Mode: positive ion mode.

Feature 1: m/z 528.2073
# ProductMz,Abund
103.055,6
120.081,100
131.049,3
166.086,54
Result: Level 4: C24H34NO12+. Energy setting: 27.5.
Peak formulas, by exact mass: 166.086 C9H12NO2+ | 103.055 C8H7+

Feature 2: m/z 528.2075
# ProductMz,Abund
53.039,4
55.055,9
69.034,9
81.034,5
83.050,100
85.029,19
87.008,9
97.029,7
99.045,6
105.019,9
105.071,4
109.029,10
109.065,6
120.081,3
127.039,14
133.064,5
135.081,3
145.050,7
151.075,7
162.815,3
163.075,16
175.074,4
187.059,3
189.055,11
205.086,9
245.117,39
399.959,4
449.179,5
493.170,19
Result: Best ion formula, uncertain: C24H34NO12+. Confidence 0.89. Energy setting: 27.5.
Peak formulas, by exact mass: 493.170 C24H29O11+ | 245.117 C15H17O3+ | 205.086 C12H13O3+ | 189.055 C11H9O3+ | 163.075 C10H11O2+ | 151.075 C9H11O2+ | 145.050 C6H9O4+ | 133.064 C9H9O+ | 127.039 C6H7O3+ | 109.065 C7H9O+ | 109.029 C6H5O2+ | 105.071 C8H9+ | 105.019 C3H5O4+ | 99.045 C5H7O2+ | 97.029 C5H5O2+ | 87.008 C3H3O3+ | 85.029 C4H5O2+ | 83.050 C5H7O+ | 81.034 C5H5O+ | 69.034 C4H5O+ | 55.055 C4H7+

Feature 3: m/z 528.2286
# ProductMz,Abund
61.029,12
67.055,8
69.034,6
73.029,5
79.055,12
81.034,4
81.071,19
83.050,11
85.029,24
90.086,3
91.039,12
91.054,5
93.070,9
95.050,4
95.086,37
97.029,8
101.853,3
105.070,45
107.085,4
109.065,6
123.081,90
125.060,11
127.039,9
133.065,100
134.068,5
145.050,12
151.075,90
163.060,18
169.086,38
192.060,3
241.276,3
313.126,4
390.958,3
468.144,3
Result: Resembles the [M+NH4]+ spectrum of Rehmannioside A (OCC1OC(OCC2OC(OC3OC=CC4C(O)C5OC5(CO)C34)C(O)C(O)C2O)C(O)C(O)C1O, m/z 542.2079); the precursor differs by +H2 -O. Formula C21H34O14, [M+NH4]+. The formula is firmer than the structure. Energy setting: 27.5.
Peak formulas, by exact mass: 169.086 C9H13O3+ | 163.060 C6H11O5+ | 151.075 C9H11O2+ | 145.050 C6H9O4+ | 133.065 C9H9O+ | 127.039 C6H7O3+ | 123.081 C8H11O+ | 109.065 C7H9O+ | 105.070 C8H9+ | 97.029 C5H5O2+ | 95.086 C7H11+ | 95.050 C6H7O+ | 93.070 C7H9+ | 91.054 C7H7+ | 85.029 C4H5O2+ | 83.050 C5H7O+ | 81.071 C6H9+ | 81.034 C5H5O+ | 79.055 C6H7+ | 69.034 C4H5O+ | 67.055 C5H7+

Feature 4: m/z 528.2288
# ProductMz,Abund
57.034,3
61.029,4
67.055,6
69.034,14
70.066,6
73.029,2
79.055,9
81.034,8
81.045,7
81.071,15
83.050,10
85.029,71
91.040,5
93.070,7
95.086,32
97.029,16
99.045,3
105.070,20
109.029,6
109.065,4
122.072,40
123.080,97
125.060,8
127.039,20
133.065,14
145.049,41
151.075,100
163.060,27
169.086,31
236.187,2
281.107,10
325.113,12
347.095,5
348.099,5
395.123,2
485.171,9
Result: The ion is C21H38NO14+. Confidence 1.00. Energy setting: 27.5.
Peak formulas, by exact mass: 325.113 C12H21O10+ | 169.086 C9H13O3+ | 163.060 C6H11O5+ | 151.075 C9H11O2+ | 145.049 C6H9O4+ | 133.065 C9H9O+ | 127.039 C6H7O3+ | 125.060 C7H9O2+ | 123.080 C8H11O+ | 109.029 C6H5O2+ | 105.070 C8H9+ | 97.029 C5H5O2+ | 95.086 C7H11+ | 93.070 C7H9+ | 91.040 C3H7O3+ | 85.029 C4H5O2+ | 83.050 C5H7O+ | 81.071 C6H9+ | 81.034 C5H5O+ | 79.055 C6H7+ | 69.034 C4H5O+ | 67.055 C5H7+

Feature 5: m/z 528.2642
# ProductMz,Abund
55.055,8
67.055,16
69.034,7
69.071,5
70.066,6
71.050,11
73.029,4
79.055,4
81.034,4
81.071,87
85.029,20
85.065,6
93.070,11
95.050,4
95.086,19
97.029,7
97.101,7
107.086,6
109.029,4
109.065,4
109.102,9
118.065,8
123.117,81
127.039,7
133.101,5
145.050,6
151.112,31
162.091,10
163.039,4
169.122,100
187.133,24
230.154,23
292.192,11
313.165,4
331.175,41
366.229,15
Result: The ion is C22H42NO13+. Confidence 1.00. Energy setting: 27.5.
Peak formulas, by exact mass: 366.229 C20H32NO5+ | 331.175 C16H27O7+ | 230.154 C15H20NO+ | 187.133 C10H19O3+ | 169.122 C10H17O2+ | 162.091 C10H12NO+ | 151.112 C10H15O+ | 145.050 C6H9O4+ | 133.101 C10H13+ | 127.039 C6H7O3+ | 123.117 C9H15+ | 109.102 C8H13+ | 107.086 C8H11+ | 97.101 C7H13+ | 97.029 C5H5O2+ | 95.086 C7H11+ | 95.050 C6H7O+ | 93.070 C7H9+ | 85.065 C5H9O+ | 85.029 C4H5O2+ | 81.071 C6H9+ | 79.055 C6H7+ | 71.050 C4H7O+ | 69.071 C5H9+ | 69.034 C4H5O+ | 67.055 C5H7+ | 55.055 C4H7+

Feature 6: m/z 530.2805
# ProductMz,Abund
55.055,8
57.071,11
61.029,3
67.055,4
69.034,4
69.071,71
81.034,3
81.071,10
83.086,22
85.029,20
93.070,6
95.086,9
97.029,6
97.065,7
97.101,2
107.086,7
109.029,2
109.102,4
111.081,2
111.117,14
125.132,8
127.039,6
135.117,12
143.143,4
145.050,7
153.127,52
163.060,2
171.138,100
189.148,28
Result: Likely formula C22H40O13 ([M+NH4]+, ion C22H44NO13+). Confidence 0.96. Energy setting: 27.5.
Peak formulas, by exact mass: 189.148 C10H21O3+ | 171.138 C10H19O2+ | 153.127 C10H17O+ | 145.050 C6H9O4+ | 143.143 C9H19O+ | 135.117 C10H15+ | 127.039 C6H7O3+ | 125.132 C9H17+ | 111.117 C8H15+ | 109.102 C8H13+ | 107.086 C8H11+ | 97.065 C6H9O+ | 97.029 C5H5O2+ | 95.086 C7H11+ | 93.070 C7H9+ | 85.029 C4H5O2+ | 83.086 C6H11+ | 81.071 C6H9+ | 69.071 C5H9+ | 69.034 C4H5O+ | 57.071 C4H9+ | 55.055 C4H7+

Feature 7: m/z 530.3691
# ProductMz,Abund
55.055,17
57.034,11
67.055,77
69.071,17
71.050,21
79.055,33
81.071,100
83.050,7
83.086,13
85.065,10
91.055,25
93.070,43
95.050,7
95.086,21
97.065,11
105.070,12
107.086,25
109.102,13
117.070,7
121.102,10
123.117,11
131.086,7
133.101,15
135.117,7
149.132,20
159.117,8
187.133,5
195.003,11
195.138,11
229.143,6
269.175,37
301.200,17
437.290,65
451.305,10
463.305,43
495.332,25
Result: Likely formula C28H48O8 ([M+NH4]+, ion C28H52NO8+). Confidence 0.99. Energy setting: 27.5.
Peak formulas, by exact mass: 495.332 C28H47O7+ | 463.305 C27H43O6+ | 451.305 C26H43O6+ | 437.290 C25H41O6+ | 269.175 C15H25O4+ | 229.143 C12H21O4+ | 195.138 C12H19O2+ | 187.133 C10H19O3+ | 159.117 C12H15+ | 149.132 C11H17+ | 135.117 C10H15+ | 133.101 C10H13+ | 131.086 C10H11+ | 123.117 C9H15+ | 121.102 C9H13+ | 117.070 C9H9+ | 109.102 C8H13+ | 107.086 C8H11+ | 105.070 C8H9+ | 97.065 C6H9O+ | 95.086 C7H11+ | 95.050 C6H7O+ | 93.070 C7H9+ | 91.055 C7H7+ | 85.065 C5H9O+ | 83.086 C6H11+ | 83.050 C5H7O+ | 81.071 C6H9+ | 79.055 C6H7+ | 71.050 C4H7O+ | 69.071 C5H9+ | 67.055 C5H7+ | 57.034 C3H5O+ | 55.055 C4H7+

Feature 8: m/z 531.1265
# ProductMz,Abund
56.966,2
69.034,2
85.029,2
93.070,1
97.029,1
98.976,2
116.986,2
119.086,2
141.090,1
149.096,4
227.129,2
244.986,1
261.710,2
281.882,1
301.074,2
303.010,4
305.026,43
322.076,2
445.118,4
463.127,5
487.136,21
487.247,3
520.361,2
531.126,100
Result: No confident match or formula. Energy setting: 27.5.

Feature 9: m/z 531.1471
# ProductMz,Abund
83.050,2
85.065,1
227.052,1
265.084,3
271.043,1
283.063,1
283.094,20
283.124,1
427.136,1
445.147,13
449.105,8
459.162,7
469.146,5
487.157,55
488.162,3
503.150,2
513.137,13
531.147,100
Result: Likely formula C24H28O12 ([M+Na]+, ion C24H28NaO12+). Confidence 0.94. Energy setting: 27.5.
Peak formulas, by exact mass: 531.147 C24H28NaO12+ precursor | 513.137 C24H26NaO11+ | 487.157 C23H28NaO10+ | 459.162 C22H28NaO9+ | 449.105 C19H22NaO11+ | 445.147 C21H26NaO9+ | 283.094 C15H16NaO4+ | 265.084 C15H14NaO3+

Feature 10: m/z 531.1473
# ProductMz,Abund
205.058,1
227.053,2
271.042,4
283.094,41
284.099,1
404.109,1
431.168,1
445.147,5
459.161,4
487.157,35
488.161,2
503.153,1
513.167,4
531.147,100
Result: Likely formula C24H28O12 ([M+Na]+, ion C24H28NaO12+). Confidence 0.97. Energy setting: 27.5.
Peak formulas, by exact mass: 531.147 C24H28NaO12+ precursor | 487.157 C23H28NaO10+ | 445.147 C21H26NaO9+ | 283.094 C15H16NaO4+ | 271.042 C9H12NaO8+ | 227.053 C8H12NaO6+

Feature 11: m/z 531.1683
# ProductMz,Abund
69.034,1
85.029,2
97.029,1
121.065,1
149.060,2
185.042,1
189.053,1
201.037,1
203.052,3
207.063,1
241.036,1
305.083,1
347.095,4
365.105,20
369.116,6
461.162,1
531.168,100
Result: Likely formula C21H32O14 ([M+Na]+, ion C21H32NaO14+). Confidence 1.00. Energy setting: 27.5.
Peak formulas, by exact mass: 531.168 C21H32NaO14+ precursor | 369.116 C15H22NaO9+ | 365.105 C12H22NaO11+ | 347.095 C12H20NaO10+ | 207.063 C9H12NaO4+ | 203.052 C6H12NaO6+ | 185.042 C6H10NaO5+ | 149.060 C9H9O2+ | 85.029 C4H5O2+

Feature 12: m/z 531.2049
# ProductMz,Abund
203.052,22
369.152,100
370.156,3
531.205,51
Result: Likely formula C22H36O13 ([M+Na]+, ion C22H36NaO13+). Confidence 0.99. Energy setting: 27.5.
Peak formulas, by exact mass: 531.205 C22H36NaO13+ precursor | 369.152 C16H26NaO8+ | 203.052 C6H12NaO6+

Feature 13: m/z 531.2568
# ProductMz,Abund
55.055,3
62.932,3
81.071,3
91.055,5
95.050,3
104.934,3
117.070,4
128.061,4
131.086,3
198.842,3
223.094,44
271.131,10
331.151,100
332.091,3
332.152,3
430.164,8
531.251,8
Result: Likely formula C27H40O9 ([M+Na]+, ion C27H40NaO9+). Likely class: Prenol lipids. Confidence 0.98. Energy setting: 27.5.
Peak formulas, by exact mass: 531.251 C27H40NaO9+ precursor | 331.151 C17H24NaO5+ | 271.131 C15H20NaO3+ | 223.094 C10H16NaO4+ | 117.070 C9H9+ | 91.055 C7H7+

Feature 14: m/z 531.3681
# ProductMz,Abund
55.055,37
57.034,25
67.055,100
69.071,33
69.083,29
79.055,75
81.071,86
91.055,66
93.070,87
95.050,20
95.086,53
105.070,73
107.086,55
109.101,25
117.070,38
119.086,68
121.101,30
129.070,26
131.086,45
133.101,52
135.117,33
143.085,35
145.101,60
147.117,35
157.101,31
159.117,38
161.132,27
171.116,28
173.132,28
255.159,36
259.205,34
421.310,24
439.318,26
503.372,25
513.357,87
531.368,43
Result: The ion is C32H51O6+. Confidence 0.96. Energy setting: 27.5.
Peak formulas, by exact mass: 531.368 C32H51O6+ precursor | 513.357 C32H49O5+ | 503.372 C31H51O5+ | 421.310 C29H41O2+ | 255.159 C14H23O4+ | 173.132 C13H17+ | 171.116 C13H15+ | 161.132 C12H17+ | 159.117 C12H15+ | 157.101 C12H13+ | 147.117 C11H15+ | 145.101 C11H13+ | 143.085 C11H11+ | 135.117 C10H15+ | 133.101 C10H13+ | 131.086 C10H11+ | 129.070 C10H9+ | 121.101 C9H13+ | 119.086 C9H11+ | 117.070 C9H9+ | 109.101 C8H13+ | 107.086 C8H11+ | 105.070 C8H9+ | 95.086 C7H11+ | 95.050 C6H7O+ | 93.070 C7H9+ | 91.055 C7H7+ | 81.071 C6H9+ | 79.055 C6H7+ | 69.071 C5H9+ | 67.055 C5H7+ | 57.034 C3H5O+ | 55.055 C4H7+

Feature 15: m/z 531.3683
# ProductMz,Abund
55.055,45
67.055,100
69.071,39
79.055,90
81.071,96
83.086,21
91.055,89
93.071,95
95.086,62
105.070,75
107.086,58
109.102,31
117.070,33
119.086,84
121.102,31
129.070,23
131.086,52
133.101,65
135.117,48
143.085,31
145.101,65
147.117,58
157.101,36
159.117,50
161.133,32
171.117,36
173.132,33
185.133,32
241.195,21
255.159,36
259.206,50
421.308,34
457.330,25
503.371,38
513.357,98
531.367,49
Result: The ion is C32H51O6+. Confidence 0.96. Energy setting: 27.5.
Peak formulas, by exact mass: 531.367 C32H51O6+ precursor | 513.357 C32H49O5+ | 259.206 C18H27O+ | 255.159 C14H23O4+ | 241.195 C18H25+ | 185.133 C14H17+ | 173.132 C13H17+ | 171.117 C13H15+ | 161.133 C12H17+ | 159.117 C12H15+ | 157.101 C12H13+ | 147.117 C11H15+ | 145.101 C11H13+ | 143.085 C11H11+ | 135.117 C10H15+ | 133.101 C10H13+ | 131.086 C10H11+ | 129.070 C10H9+ | 121.102 C9H13+ | 119.086 C9H11+ | 117.070 C9H9+ | 109.102 C8H13+ | 107.086 C8H11+ | 105.070 C8H9+ | 95.086 C7H11+ | 93.071 C7H9+ | 91.055 C7H7+ | 83.086 C6H11+ | 81.071 C6H9+ | 79.055 C6H7+ | 69.071 C5H9+ | 67.055 C5H7+ | 55.055 C4H7+

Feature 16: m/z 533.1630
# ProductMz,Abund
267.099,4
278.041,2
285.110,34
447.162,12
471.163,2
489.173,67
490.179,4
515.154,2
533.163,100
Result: Likely formula C24H30O12 ([M+Na]+, ion C24H30NaO12+). Confidence 0.98. Energy setting: 27.5.
Peak formulas, by exact mass: 533.163 C24H30NaO12+ precursor | 489.173 C23H30NaO10+ | 447.162 C21H28NaO9+ | 285.110 C15H18NaO4+ | 267.099 C15H16NaO3+

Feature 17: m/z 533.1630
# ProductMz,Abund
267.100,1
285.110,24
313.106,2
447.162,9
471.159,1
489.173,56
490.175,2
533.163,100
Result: Likely formula C24H30O12 ([M+Na]+, ion C24H30NaO12+). Confidence 0.98. Energy setting: 27.5.
Peak formulas, by exact mass: 533.163 C24H30NaO12+ precursor | 489.173 C23H30NaO10+ | 285.110 C15H18NaO4+

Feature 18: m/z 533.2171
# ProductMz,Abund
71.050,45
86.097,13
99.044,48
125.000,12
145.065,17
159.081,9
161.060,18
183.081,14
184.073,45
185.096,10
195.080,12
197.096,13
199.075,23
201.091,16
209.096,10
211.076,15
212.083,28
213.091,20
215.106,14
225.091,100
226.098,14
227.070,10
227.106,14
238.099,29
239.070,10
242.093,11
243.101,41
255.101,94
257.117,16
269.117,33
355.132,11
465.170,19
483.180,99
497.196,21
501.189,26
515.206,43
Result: Formula only (level 4): ion C31H33O8+; adduct uncertain. Energy setting: 27.5.
Peak formulas, by exact mass: 515.206 C31H31O7+ | 497.196 C31H29O6+ | 483.180 C30H27O6+ | 465.170 C30H25O5+ | 355.132 C24H19O3+ | 269.117 C17H17O3+ | 257.117 C16H17O3+ | 255.101 C16H15O3+ | 243.101 C15H15O3+ | 239.070 C15H11O3+ | 238.099 C16H14O2+• | 227.106 C15H15O2+ | 227.070 C14H11O3+ | 225.091 C15H13O2+ | 215.106 C14H15O2+ | 213.091 C14H13O2+ | 212.083 C14H12O2+• | 211.076 C14H11O2+ | 209.096 C15H13O+ | 201.091 C13H13O2+ | 199.075 C13H11O2+ | 197.096 C14H13O+ | 195.080 C14H11O+ | 185.096 C13H13O+ | 184.073 C9H12O4+• | 183.081 C13H11O+ | 161.060 C10H9O2+ | 159.081 C11H11O+ | 145.065 C10H9O+ | 99.044 C5H7O2+ | 71.050 C4H7O+

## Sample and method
Study organism: Leonurus japonicus
Mass spectrometer: Q Exactive
Title: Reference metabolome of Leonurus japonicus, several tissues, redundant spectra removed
